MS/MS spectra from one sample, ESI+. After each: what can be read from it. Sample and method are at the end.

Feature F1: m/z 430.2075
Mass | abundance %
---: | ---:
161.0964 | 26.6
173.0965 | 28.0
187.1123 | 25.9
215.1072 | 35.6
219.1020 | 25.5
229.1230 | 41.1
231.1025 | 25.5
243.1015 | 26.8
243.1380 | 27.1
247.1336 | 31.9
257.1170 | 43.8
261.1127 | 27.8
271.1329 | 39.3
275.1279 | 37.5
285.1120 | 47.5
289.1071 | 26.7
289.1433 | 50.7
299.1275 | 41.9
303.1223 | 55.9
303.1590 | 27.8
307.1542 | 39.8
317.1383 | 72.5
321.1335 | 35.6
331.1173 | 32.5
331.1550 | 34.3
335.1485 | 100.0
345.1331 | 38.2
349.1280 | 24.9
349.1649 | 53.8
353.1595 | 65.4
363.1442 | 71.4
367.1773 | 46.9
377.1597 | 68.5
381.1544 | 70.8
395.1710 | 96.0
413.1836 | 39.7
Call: C20H32NO9+; most likely C20H28O9 as [M+NH4]+. No structure assigned. It comes off at 378 s.
Assigned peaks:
395.1710 C20H27O8+ loss of H2O + NH3
381.1544 C19H25O8+ loss of CH7NO
377.1597 C20H25O7+ loss of 2 H2O + NH3
363.1442 C19H23O7+ loss of CH9NO2
353.1595 C18H25O7+ loss of C2H7NO2
349.1649 C19H25O6+ loss of CH7NO3
349.1280 C18H21O7+ loss of C2H11NO2
345.1331 C19H21O6+ loss of CH11NO3
335.1485 C18H23O6+ loss of C2H9NO3
331.1550 C19H23O5+ loss of CH9NO4
331.1173 C18H19O6+ loss of C2H13NO3
321.1335 C17H21O6+
317.1383 C18H21O5+
307.1542 C17H23O5+
303.1590 C18H23O4+
303.1223 C17H19O5+
299.1275 C18H19O4+
289.1433 C17H21O4+
285.1120 C17H17O4+
271.1329 C17H19O3+
247.1336 C15H19O3+
231.1025 C14H15O3+
229.1230 C15H17O2+
219.1020 C13H15O3+
215.1072 C14H15O2+
187.1123 C13H15O+
173.0965 C12H13O+
161.0964 C11H13O+

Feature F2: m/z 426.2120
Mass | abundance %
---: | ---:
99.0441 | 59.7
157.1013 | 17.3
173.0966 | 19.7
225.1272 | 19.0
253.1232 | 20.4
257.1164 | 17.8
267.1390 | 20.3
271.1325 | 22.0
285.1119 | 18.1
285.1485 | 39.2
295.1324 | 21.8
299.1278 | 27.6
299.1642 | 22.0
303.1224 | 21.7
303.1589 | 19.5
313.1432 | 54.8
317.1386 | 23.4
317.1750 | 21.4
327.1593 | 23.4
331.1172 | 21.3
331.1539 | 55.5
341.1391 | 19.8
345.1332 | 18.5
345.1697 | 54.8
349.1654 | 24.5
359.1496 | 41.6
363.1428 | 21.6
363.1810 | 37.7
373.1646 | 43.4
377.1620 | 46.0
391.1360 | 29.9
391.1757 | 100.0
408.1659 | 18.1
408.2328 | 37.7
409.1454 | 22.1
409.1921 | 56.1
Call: C21H32NO8+; most likely C21H28O8 as [M+NH4]+. No structure assigned. It comes off at 377 s.
Assigned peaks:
391.1757 C21H27O7+ loss of H2O + NH3
373.1646 C21H25O6+ loss of 2 H2O + NH3
363.1810 C20H27O6+ loss of CH5NO2
359.1496 C20H23O6+ loss of CH9NO2
349.1654 C19H25O6+ loss of C2H7NO2
345.1697 C20H25O5+ loss of CH7NO3
345.1332 C19H21O6+ loss of C2H11NO2
341.1391 C20H21O5+ loss of CH11NO3
331.1539 C19H23O5+ loss of C2H9NO3
331.1172 C18H19O6+ loss of C3H13NO2
327.1593 C20H23O4+ loss of CH9NO4
317.1750 C19H25O4+
317.1386 C18H21O5+
313.1432 C19H21O4+
303.1589 C18H23O4+
299.1642 C19H23O3+
299.1278 C18H19O4+
295.1324 C19H19O3+
285.1485 C18H21O3+
267.1390 C18H19O2+
225.1272 C16H17O+
173.0966 C12H13O+
157.1013 C12H13+
99.0441 C5H7O2+

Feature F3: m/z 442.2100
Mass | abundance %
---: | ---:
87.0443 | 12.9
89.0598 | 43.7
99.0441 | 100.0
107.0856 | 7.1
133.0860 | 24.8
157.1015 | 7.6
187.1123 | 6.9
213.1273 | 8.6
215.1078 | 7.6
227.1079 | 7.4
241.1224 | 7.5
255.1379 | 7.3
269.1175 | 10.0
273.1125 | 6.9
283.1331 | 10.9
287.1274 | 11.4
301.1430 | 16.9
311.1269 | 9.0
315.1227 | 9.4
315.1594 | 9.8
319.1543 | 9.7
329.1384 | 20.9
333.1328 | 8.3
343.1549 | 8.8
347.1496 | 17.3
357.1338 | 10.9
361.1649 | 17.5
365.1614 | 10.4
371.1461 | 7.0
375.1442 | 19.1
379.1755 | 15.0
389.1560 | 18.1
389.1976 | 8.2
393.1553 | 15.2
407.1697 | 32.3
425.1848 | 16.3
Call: C21H32NO9+; most likely C21H28O9 as [M+NH4]+. No structure assigned. It comes off at 368 s.
Assigned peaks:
407.1697 C21H27O8+ loss of H2O + NH3
393.1553 C20H25O8+ loss of CH7NO
379.1755 C20H27O7+ loss of CH5NO2
375.1442 C20H23O7+ loss of CH9NO2
361.1649 C20H25O6+ loss of CH7NO3
357.1338 C20H21O6+ loss of CH11NO3
347.1496 C19H23O6+ loss of C2H9NO3
343.1549 C20H23O5+ loss of CH9NO4
333.1328 C18H21O6+
329.1384 C19H21O5+
319.1543 C18H23O5+
315.1594 C19H23O4+
315.1227 C18H19O5+
301.1430 C18H21O4+
283.1331 C18H19O3+
241.1224 C16H17O2+
215.1078 C14H15O2+
213.1273 C15H17O+
187.1123 C13H15O+
157.1015 C12H13+
133.0860 C6H13O3+
107.0856 C8H11+
99.0441 C5H7O2+
89.0598 C4H9O2+
87.0443 C4H7O2+

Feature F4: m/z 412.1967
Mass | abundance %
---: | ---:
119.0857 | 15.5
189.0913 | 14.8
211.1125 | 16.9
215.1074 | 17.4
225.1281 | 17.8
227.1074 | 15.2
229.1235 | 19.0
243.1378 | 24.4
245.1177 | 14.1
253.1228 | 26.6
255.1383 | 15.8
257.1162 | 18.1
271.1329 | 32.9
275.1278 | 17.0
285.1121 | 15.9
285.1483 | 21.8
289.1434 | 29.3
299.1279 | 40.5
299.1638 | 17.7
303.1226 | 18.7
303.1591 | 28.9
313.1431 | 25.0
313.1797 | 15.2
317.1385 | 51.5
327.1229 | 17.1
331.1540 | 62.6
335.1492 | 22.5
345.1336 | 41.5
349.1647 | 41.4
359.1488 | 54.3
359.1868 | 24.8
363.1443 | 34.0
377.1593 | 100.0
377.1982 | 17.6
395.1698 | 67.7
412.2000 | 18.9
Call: C20H30NO8+; most likely C20H26O8 as [M+NH4]+. No structure assigned. It comes off at 365 s.
Assigned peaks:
412.2000 precursor
395.1698 C20H27O8+ loss of NH3
377.1593 C20H25O7+ loss of H2O + NH3
363.1443 C19H23O7+ loss of CH7NO
359.1488 C20H23O6+ loss of 2 H2O + NH3
349.1647 C19H25O6+ loss of CH5NO2
345.1336 C19H21O6+ loss of CH9NO2
335.1492 C18H23O6+ loss of C2H7NO2
331.1540 C19H23O5+ loss of CH7NO3
327.1229 C19H19O5+ loss of CH11NO3
317.1385 C18H21O5+ loss of C2H9NO3
313.1431 C19H21O4+ loss of CH9NO4
303.1591 C18H23O4+
303.1226 C17H19O5+
299.1638 C19H23O3+
299.1279 C18H19O4+
289.1434 C17H21O4+
285.1483 C18H21O3+
285.1121 C17H17O4+
275.1278 C16H19O4+
271.1329 C17H19O3+
255.1383 C17H19O2+
253.1228 C17H17O2+
245.1177 C15H17O3+
243.1378 C16H19O2+
229.1235 C15H17O2+
225.1281 C16H17O+
215.1074 C14H15O2+
211.1125 C15H15O+
189.0913 C12H13O2+
119.0857 C9H11+

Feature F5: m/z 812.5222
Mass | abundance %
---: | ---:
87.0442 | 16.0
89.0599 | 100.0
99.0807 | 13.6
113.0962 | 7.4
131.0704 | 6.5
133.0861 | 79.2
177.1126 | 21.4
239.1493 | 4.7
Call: C36H78NO18+; most likely C36H74O18 as [M+NH4]+. No structure assigned. Likely class: Organooxygen compounds. It comes off at 359 s.
Candidates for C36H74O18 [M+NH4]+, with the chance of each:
CCC(COCCOCCOCCOCCOCCO)(COCCOCCOCCOCCOCCO)COCCOCCOCCOCCOCCO 30%
CCC(COCCOCCOCCOCCO)(COCCOCCOCCOCCO)COCCOCCOCCOCCOCCOCCOCCO (in silico) 5%
CCC(CO)(COCCOCCOCCOCCOCCOCCOCCO)COCCOCCOCCOCCOCCOCCOCCOCCO (in silico) 4%
something else 61%
Assigned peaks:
239.1493 C10H23O6+
177.1126 C8H17O4+
133.0861 C6H13O3+
131.0704 C6H11O3+
113.0962 C7H13O+
99.0807 C6H11O+
89.0599 C4H9O2+
87.0442 C4H7O2+

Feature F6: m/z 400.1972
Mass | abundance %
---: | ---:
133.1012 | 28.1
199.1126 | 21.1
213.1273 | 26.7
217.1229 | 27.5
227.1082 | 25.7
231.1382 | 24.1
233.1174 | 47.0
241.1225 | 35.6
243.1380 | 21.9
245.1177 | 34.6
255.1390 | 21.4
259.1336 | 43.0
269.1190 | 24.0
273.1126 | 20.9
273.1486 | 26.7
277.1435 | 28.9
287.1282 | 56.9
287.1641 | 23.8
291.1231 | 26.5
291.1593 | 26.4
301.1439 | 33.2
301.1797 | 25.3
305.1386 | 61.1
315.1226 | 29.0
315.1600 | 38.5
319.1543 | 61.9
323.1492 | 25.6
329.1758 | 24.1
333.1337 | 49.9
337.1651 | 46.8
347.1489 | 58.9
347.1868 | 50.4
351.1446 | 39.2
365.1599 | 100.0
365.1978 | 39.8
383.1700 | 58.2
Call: C19H30NO8+; most likely C19H26O8 as [M+NH4]+. No structure assigned. It comes off at 367 s.
Assigned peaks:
383.1700 C19H27O8+ loss of NH3
365.1599 C19H25O7+ loss of H2O + NH3
351.1446 C18H23O7+ loss of CH7NO
347.1489 C19H23O6+ loss of 2 H2O + NH3
337.1651 C18H25O6+ loss of CH5NO2
333.1337 C18H21O6+ loss of CH9NO2
323.1492 C17H23O6+ loss of C2H7NO2
319.1543 C18H23O5+ loss of CH7NO3
315.1226 C18H19O5+ loss of CH11NO3
305.1386 C17H21O5+ loss of C2H9NO3
301.1439 C18H21O4+ loss of CH9NO4
291.1593 C17H23O4+
291.1231 C16H19O5+
287.1641 C18H23O3+
287.1282 C17H19O4+
277.1435 C16H21O4+
273.1486 C17H21O3+
273.1126 C16H17O4+
259.1336 C16H19O3+
255.1390 C17H19O2+
243.1380 C16H19O2+
241.1225 C16H17O2+
233.1174 C14H17O3+
231.1382 C15H19O2+
217.1229 C14H17O2+
213.1273 C15H17O+
199.1126 C14H15O+
133.1012 C10H13+

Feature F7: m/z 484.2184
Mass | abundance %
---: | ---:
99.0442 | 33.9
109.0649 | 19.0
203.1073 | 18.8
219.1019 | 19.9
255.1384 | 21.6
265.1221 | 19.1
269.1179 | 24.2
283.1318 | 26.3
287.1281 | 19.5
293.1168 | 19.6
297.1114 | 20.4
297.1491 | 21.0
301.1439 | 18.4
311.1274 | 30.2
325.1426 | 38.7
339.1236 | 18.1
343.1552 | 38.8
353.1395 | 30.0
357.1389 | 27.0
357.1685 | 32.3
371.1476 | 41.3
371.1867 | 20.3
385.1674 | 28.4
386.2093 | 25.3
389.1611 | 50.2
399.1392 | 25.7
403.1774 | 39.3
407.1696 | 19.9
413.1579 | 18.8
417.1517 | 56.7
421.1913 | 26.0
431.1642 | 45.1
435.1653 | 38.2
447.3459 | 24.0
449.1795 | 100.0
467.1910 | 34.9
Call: C23H34NO10+; most likely C23H30O10 as [M+NH4]+. No structure assigned. It comes off at 377 s.
Assigned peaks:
467.1910 C23H31O10+ loss of NH3
449.1795 C23H29O9+ loss of H2O + NH3
435.1653 C22H27O9+ loss of CH7NO
407.1696 C21H27O8+ loss of C2H7NO2
389.1611 C21H25O7+ loss of C2H9NO3
371.1867 C22H27O5+
353.1395 C21H21O5+
343.1552 C20H23O5+
339.1236 C20H19O5+
325.1426 C20H21O4+
301.1439 C18H21O4+
287.1281 C17H19O4+
265.1221 C18H17O2+
255.1384 C17H19O2+
219.1019 C13H15O3+
203.1073 C13H15O2+
109.0649 C7H9O+
99.0442 C5H7O2+

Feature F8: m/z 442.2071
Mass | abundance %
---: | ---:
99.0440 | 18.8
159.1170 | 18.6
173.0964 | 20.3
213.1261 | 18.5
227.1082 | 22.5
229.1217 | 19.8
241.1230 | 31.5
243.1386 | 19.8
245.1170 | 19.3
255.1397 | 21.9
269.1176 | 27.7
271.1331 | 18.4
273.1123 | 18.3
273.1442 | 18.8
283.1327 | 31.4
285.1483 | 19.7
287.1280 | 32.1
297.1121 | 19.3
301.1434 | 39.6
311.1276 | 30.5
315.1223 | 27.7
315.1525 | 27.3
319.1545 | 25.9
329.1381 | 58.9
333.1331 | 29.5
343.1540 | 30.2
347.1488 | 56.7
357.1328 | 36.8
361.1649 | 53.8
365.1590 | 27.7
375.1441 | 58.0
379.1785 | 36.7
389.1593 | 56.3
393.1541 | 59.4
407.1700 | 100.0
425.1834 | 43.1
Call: Ion formula C21H32NO9+; adduct and structure open. It comes off at 375 s.
Assigned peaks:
407.1700 C21H27O8+ loss of H2O + NH3
393.1541 C20H25O8+ loss of CH7NO
389.1593 C21H25O7+ loss of 2 H2O + NH3
375.1441 C20H23O7+ loss of CH9NO2
365.1590 C19H25O7+ loss of C2H7NO2
361.1649 C20H25O6+ loss of CH7NO3
357.1328 C20H21O6+ loss of CH11NO3
347.1488 C19H23O6+ loss of C2H9NO3
343.1540 C20H23O5+ loss of CH9NO4
333.1331 C18H21O6+
329.1381 C19H21O5+
319.1545 C18H23O5+
315.1223 C18H19O5+
311.1276 C19H19O4+
301.1434 C18H21O4+
297.1121 C18H17O4+
285.1483 C18H21O3+
283.1327 C18H19O3+
245.1170 C15H17O3+
243.1386 C16H19O2+
241.1230 C16H17O2+
229.1217 C15H17O2+
173.0964 C12H13O+
159.1170 C12H15+
99.0440 C5H7O2+

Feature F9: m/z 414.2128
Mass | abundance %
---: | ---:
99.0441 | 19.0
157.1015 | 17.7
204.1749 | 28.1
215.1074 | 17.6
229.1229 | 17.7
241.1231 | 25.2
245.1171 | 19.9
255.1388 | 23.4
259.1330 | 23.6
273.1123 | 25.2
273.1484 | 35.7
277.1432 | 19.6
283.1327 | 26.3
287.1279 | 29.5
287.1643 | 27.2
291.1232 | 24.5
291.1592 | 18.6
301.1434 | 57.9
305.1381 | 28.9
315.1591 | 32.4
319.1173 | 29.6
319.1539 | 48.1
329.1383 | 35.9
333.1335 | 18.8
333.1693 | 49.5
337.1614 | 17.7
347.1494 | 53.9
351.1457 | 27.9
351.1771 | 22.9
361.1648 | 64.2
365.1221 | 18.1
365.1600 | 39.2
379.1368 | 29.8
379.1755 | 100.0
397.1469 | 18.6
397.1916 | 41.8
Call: Ion formula C20H32NO8+; adduct and structure open. It comes off at 378 s.
Assigned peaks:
379.1755 C20H27O7+ loss of H2O + NH3
365.1600 C19H25O7+ loss of CH7NO
361.1648 C20H25O6+ loss of 2 H2O + NH3
347.1494 C19H23O6+ loss of CH9NO2
333.1693 C19H25O5+ loss of CH7NO3
333.1335 C18H21O6+ loss of C2H11NO2
329.1383 C19H21O5+ loss of CH11NO3
319.1539 C18H23O5+ loss of C2H9NO3
319.1173 C17H19O6+ loss of C3H13NO2
315.1591 C19H23O4+ loss of CH9NO4
305.1381 C17H21O5+
301.1434 C18H21O4+
291.1592 C17H23O4+
287.1643 C18H23O3+
287.1279 C17H19O4+
283.1327 C18H19O3+
277.1432 C16H21O4+
273.1484 C17H21O3+
255.1388 C17H19O2+
215.1074 C14H15O2+
204.1749 C14H22N+
157.1015 C12H13+
99.0441 C5H7O2+

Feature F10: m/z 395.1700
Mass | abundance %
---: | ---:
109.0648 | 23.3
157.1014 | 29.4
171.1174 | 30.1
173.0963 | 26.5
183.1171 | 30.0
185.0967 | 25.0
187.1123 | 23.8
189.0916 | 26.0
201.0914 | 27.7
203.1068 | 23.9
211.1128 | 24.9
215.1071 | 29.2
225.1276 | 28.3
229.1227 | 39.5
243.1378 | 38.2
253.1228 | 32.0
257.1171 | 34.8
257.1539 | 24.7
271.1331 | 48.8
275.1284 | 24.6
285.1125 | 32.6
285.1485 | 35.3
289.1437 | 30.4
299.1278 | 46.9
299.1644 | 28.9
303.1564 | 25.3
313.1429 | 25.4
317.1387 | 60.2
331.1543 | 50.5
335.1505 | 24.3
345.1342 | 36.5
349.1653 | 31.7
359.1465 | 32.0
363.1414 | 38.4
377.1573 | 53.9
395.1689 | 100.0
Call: C20H27O8+; most likely C20H26O8 as [M+H]+. No structure assigned. It comes off at 382 s.
Assigned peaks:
395.1689 precursor
349.1653 C19H25O6+ loss of CH2O2
345.1342 C19H21O6+ loss of CH6O2
335.1505 C18H23O6+ loss of C2H4O2
331.1543 C19H23O5+ loss of CH2O2 + H2O
317.1387 C18H21O5+ loss of C2H6O3
313.1429 C19H21O4+ loss of CH6O4
299.1644 C19H23O3+ loss of CH4O5
299.1278 C18H19O4+ loss of C2H8O4
289.1437 C17H21O4+
285.1485 C18H21O3+
285.1125 C17H17O4+
275.1284 C16H19O4+
271.1331 C17H19O3+
257.1539 C17H21O2+
257.1171 C16H17O3+
253.1228 C17H17O2+
243.1378 C16H19O2+
229.1227 C15H17O2+
225.1276 C16H17O+
215.1071 C14H15O2+
211.1128 C15H15O+
203.1068 C13H15O2+
201.0914 C13H13O2+
189.0916 C12H13O2+
187.1123 C13H15O+
185.0967 C13H13O+
183.1171 C14H15+
173.0963 C12H13O+
171.1174 C13H15+
157.1014 C12H13+
109.0648 C7H9O+

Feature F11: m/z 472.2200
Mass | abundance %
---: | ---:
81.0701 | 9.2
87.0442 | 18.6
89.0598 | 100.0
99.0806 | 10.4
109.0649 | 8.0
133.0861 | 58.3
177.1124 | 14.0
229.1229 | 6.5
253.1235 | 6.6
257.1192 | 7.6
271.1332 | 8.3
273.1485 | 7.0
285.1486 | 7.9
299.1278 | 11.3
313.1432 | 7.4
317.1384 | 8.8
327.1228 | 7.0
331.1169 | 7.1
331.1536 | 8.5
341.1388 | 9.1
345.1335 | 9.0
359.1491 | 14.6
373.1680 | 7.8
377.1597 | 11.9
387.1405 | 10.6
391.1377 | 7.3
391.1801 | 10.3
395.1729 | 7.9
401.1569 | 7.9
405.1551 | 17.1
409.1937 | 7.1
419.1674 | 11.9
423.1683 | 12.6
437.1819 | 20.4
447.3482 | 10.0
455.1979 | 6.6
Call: C22H34NO10+; most likely C22H30O10 as [M+NH4]+. No structure assigned. It comes off at 370 s.
Assigned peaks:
437.1819 C22H29O9+ loss of H2O + NH3
405.1551 C21H25O8+ loss of CH9NO2
377.1597 C20H25O7+ loss of C2H9NO3
359.1491 C20H23O6+
345.1335 C19H21O6+
341.1388 C20H21O5+
331.1536 C19H23O5+
327.1228 C19H19O5+
313.1432 C19H21O4+
273.1485 C17H21O3+
253.1235 C17H17O2+
229.1229 C15H17O2+
177.1124 C8H17O4+
133.0861 C6H13O3+
109.0649 C7H9O+
99.0806 C6H11O+
89.0598 C4H9O2+
87.0442 C4H7O2+
81.0701 C6H9+

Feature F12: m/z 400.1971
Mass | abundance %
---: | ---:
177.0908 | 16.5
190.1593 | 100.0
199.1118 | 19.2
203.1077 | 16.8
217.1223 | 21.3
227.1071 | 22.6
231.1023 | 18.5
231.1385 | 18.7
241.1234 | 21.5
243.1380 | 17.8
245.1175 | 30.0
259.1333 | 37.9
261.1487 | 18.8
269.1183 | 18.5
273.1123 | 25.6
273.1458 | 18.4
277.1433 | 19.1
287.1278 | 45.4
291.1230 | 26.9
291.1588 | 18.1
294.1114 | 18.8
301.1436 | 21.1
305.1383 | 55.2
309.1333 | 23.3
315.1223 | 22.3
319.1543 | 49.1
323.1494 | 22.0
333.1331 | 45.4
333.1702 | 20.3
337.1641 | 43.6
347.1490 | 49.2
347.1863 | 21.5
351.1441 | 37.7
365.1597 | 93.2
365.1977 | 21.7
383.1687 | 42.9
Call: Ion formula C19H30NO8+; adduct and structure open. It comes off at 377 s.
Assigned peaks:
365.1597 C19H25O7+ loss of H2O + NH3
351.1441 C18H23O7+ loss of CH7NO
347.1490 C19H23O6+ loss of 2 H2O + NH3
337.1641 C18H25O6+ loss of CH5NO2
333.1331 C18H21O6+ loss of CH9NO2
323.1494 C17H23O6+ loss of C2H7NO2
319.1543 C18H23O5+ loss of CH7NO3
315.1223 C18H19O5+ loss of CH11NO3
309.1333 C16H21O6+ loss of C3H9NO2
305.1383 C17H21O5+ loss of C2H9NO3
301.1436 C18H21O4+ loss of CH9NO4
291.1588 C17H23O4+
291.1230 C16H19O5+
287.1278 C17H19O4+
277.1433 C16H21O4+
273.1123 C16H17O4+
269.1183 C17H17O3+
261.1487 C16H21O3+
259.1333 C16H19O3+
243.1380 C16H19O2+
241.1234 C16H17O2+
231.1385 C15H19O2+
217.1223 C14H17O2+
203.1077 C13H15O2+
199.1118 C14H15O+
190.1593 C13H20N+
177.0908 C11H13O2+

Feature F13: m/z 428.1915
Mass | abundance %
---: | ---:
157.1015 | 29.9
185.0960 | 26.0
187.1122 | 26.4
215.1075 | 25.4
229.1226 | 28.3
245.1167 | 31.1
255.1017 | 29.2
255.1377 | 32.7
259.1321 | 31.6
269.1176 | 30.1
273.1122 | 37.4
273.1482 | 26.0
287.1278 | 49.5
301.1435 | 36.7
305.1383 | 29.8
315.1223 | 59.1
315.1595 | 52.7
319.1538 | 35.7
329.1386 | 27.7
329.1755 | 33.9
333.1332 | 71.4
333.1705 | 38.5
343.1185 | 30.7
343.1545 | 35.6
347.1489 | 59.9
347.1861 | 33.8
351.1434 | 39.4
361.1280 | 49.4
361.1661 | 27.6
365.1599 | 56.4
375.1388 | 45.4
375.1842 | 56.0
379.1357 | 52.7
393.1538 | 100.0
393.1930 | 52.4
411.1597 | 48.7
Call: Ion formula C20H30NO9+; adduct and structure open. It comes off at 372 s.
Assigned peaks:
393.1538 C20H25O8+ loss of H2O + NH3
365.1599 C19H25O7+ loss of CH5NO2
361.1280 C19H21O7+ loss of CH9NO2
351.1434 C18H23O7+ loss of C2H7NO2
347.1489 C19H23O6+ loss of CH7NO3
343.1185 C19H19O6+ loss of CH11NO3
333.1705 C19H25O5+ loss of CH5NO4
333.1332 C18H21O6+ loss of C2H9NO3
329.1386 C19H21O5+ loss of CH9NO4
319.1538 C18H23O5+
315.1595 C19H23O4+
315.1223 C18H19O5+
305.1383 C17H21O5+
301.1435 C18H21O4+
287.1278 C17H19O4+
273.1482 C17H21O3+
269.1176 C17H17O3+
255.1377 C17H19O2+
245.1167 C15H17O3+
229.1226 C15H17O2+
215.1075 C14H15O2+
187.1122 C13H15O+
185.0960 C13H13O+
157.1015 C12H13+

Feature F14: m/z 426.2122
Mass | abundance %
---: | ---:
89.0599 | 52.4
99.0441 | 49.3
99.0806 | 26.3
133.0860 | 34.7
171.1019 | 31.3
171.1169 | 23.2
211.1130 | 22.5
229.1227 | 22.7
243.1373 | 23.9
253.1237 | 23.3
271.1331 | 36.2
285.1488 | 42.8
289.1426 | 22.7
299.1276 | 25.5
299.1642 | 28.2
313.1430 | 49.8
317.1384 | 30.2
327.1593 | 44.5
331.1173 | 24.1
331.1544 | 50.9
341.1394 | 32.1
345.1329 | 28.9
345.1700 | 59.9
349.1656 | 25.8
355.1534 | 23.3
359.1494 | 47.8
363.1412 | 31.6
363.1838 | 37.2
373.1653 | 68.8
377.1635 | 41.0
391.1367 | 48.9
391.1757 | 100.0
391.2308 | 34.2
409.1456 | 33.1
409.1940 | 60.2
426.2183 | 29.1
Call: C21H32NO8+; most likely C21H28O8 as [M+NH4]+. No structure assigned. It comes off at 361 s.
Assigned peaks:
391.1757 C21H27O7+ loss of H2O + NH3
373.1653 C21H25O6+ loss of 2 H2O + NH3
359.1494 C20H23O6+ loss of CH9NO2
355.1534 C21H23O5+ loss of H9NO3
349.1656 C19H25O6+ loss of C2H7NO2
345.1700 C20H25O5+ loss of CH7NO3
345.1329 C19H21O6+ loss of C2H11NO2
341.1394 C20H21O5+ loss of CH11NO3
331.1544 C19H23O5+ loss of C2H9NO3
331.1173 C18H19O6+ loss of C3H13NO2
327.1593 C20H23O4+ loss of CH9NO4
317.1384 C18H21O5+
313.1430 C19H21O4+
299.1642 C19H23O3+
299.1276 C18H19O4+
285.1488 C18H21O3+
243.1373 C16H19O2+
229.1227 C15H17O2+
211.1130 C15H15O+
171.1169 C13H15+
171.1019 C9H15O3+
133.0860 C6H13O3+
99.0806 C6H11O+
99.0441 C5H7O2+
89.0599 C4H9O2+

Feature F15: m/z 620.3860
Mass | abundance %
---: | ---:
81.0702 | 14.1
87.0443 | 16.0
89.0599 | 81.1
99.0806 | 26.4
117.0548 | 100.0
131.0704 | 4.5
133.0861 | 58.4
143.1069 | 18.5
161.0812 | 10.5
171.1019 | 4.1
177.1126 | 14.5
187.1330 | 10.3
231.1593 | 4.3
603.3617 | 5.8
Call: C27H58NO14+; most likely C27H54O14 as [M+NH4]+. No structure assigned. It comes off at 370 s.
Assigned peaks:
231.1593 C12H23O4+
187.1330 C10H19O3+
177.1126 C8H17O4+
171.1019 C9H15O3+
161.0812 C7H13O4+
143.1069 C8H15O2+
133.0861 C6H13O3+
131.0704 C6H11O3+
117.0548 C5H9O3+
99.0806 C6H11O+
89.0599 C4H9O2+
87.0443 C4H7O2+
81.0702 C6H9+

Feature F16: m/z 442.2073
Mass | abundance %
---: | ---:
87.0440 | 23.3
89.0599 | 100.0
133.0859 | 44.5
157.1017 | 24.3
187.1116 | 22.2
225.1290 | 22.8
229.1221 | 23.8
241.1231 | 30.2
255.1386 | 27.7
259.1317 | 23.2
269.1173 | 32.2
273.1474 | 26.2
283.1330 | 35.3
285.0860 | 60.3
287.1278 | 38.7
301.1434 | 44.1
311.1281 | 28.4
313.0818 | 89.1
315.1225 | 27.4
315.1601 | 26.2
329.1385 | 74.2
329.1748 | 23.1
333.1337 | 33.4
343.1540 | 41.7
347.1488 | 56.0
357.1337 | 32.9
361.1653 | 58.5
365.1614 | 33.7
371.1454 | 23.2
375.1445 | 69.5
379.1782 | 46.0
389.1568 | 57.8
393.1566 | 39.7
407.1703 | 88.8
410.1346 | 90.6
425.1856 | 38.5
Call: C21H32NO9+; most likely C21H28O9 as [M+NH4]+. No structure assigned. It comes off at 362 s.
Assigned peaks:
407.1703 C21H27O8+ loss of H2O + NH3
375.1445 C20H23O7+ loss of CH9NO2
361.1653 C20H25O6+ loss of CH7NO3
357.1337 C20H21O6+ loss of CH11NO3
347.1488 C19H23O6+ loss of C2H9NO3
343.1540 C20H23O5+ loss of CH9NO4
333.1337 C18H21O6+
329.1748 C20H25O4+
329.1385 C19H21O5+
315.1601 C19H23O4+
315.1225 C18H19O5+
311.1281 C19H19O4+
301.1434 C18H21O4+
283.1330 C18H19O3+
241.1231 C16H17O2+
229.1221 C15H17O2+
187.1116 C13H15O+
157.1017 C12H13+
133.0859 C6H13O3+
89.0599 C4H9O2+
87.0440 C4H7O2+

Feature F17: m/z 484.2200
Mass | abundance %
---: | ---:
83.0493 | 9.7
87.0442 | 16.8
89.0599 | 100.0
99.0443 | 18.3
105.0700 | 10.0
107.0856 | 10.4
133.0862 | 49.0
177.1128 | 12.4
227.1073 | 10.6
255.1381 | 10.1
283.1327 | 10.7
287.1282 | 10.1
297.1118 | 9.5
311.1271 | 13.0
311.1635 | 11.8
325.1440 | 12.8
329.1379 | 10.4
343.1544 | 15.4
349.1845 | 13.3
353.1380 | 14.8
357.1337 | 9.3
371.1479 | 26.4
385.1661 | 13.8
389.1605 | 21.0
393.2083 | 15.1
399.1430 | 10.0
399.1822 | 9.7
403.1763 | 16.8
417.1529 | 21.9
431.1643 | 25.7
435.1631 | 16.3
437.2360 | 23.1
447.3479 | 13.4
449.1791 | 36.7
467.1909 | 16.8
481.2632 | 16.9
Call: C23H34NO10+; most likely C23H30O10 as [M+NH4]+. No structure assigned. It comes off at 371 s.
Assigned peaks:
467.1909 C23H31O10+ loss of NH3
403.1763 C22H27O7+ loss of CH7NO3
399.1430 C22H23O7+ loss of CH11NO3
389.1605 C21H25O7+ loss of C2H9NO3
385.1661 C22H25O6+ loss of CH9NO4
357.1337 C20H21O6+
353.1380 C21H21O5+
343.1544 C20H23O5+
325.1440 C20H21O4+
311.1635 C20H23O3+
287.1282 C17H19O4+
255.1381 C17H19O2+
227.1073 C15H15O2+
177.1128 C8H17O4+
133.0862 C6H13O3+
107.0856 C8H11+
105.0700 C8H9+
99.0443 C5H7O2+
89.0599 C4H9O2+
87.0442 C4H7O2+
83.0493 C5H7O+

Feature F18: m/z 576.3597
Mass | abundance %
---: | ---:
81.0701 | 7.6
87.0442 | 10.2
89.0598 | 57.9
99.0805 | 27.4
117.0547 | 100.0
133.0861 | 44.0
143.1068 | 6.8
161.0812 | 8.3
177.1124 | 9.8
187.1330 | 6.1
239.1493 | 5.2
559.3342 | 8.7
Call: C25H54NO13+; most likely C25H50O13 as [M+NH4]+. No structure assigned. It comes off at 360 s.
Assigned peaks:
559.3342 C25H51O13+ loss of NH3
239.1493 C10H23O6+
187.1330 C10H19O3+
177.1124 C8H17O4+
161.0812 C7H13O4+
143.1068 C8H15O2+
133.0861 C6H13O3+
117.0547 C5H9O3+
99.0805 C6H11O+
89.0598 C4H9O2+
87.0442 C4H7O2+
81.0701 C6H9+

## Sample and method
Source given for the study: environmental samples
Mass spectrometer: Q Exactive
Setting: coral reef, Moorea
Material: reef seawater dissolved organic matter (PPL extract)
Extract: solid-phase extraction (PPL)
Study: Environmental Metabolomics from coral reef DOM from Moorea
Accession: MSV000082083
